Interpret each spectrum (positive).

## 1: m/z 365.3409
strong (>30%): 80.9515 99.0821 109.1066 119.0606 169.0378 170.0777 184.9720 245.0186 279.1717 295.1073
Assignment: Not annotated. RT 7.7 min.

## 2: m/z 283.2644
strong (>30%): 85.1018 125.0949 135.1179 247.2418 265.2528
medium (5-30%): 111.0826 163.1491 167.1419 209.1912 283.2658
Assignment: Composition C18H35O2+; not identified further. Confidence 1.00. RT 7.6 min.
Annotated peaks: 85.1018: C6H13+; 125.0949: C8H13O+; 135.1179: C10H15+; 167.1419: C11H19O+; 209.1912: C14H25O+ (loss of C4H10O); 247.2418: C18H31+ (loss of 2 H2O); 265.2528: C18H33O+ (loss of H2O); 283.2658: C18H35O2+ precursor

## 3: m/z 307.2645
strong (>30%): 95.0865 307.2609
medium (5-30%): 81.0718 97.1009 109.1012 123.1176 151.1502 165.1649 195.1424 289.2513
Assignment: Composition C20H35O2+; not identified further. Confidence 1.00. RT 7.4 min.
Annotated peaks: 95.0865: C7H11+; 97.1009: C7H13+; 109.1012: C8H13+; 123.1176: C9H15+; 165.1649: C12H21+; 289.2513: C20H33O+ (loss of H2O); 307.2609: C20H35O2+ precursor

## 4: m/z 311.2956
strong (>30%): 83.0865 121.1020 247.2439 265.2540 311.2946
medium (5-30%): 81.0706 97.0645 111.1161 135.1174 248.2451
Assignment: C20H39O2+; most likely C20H38O2 as [M+H]+. No structure assigned. Confidence 0.95. RT 7.5 min.
Annotated peaks: 81.0706: C6H9+; 83.0865: C6H11+; 97.0645: C6H9O+; 111.1161: C8H15+; 121.1020: C9H13+; 135.1174: C10H15+; 247.2439: C18H31+ (loss of C2H8O2); 265.2540: C18H33O+ (loss of C2H6O); 311.2946: C20H39O2+ precursor

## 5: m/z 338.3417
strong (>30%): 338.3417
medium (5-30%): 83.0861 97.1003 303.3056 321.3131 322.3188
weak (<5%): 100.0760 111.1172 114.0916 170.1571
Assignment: C22H44NO+; most likely C22H43NO as [M+H]+. No structure assigned. Class: Fatty Acyls. Confidence 0.96. RT 8.3 min.
Annotated peaks: 83.0861: C6H11+; 97.1003: C7H13+; 100.0760: C5H10NO+; 111.1172: C8H15+; 114.0916: C6H12NO+; 303.3056: C22H39+ (loss of H2O + NH3); 321.3131: C22H41O+ (loss of NH3); 338.3417: C22H44NO+ precursor

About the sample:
Organism: Homo sapiens
MS platform: impact
Run details: time: day 0; clinical group: healthy; material: feces; method: C18 reverse phase, ESI positive, Maxis Impact HD; extract: ethanol-water (9:1)
Study: Malawi Legume Study
Repository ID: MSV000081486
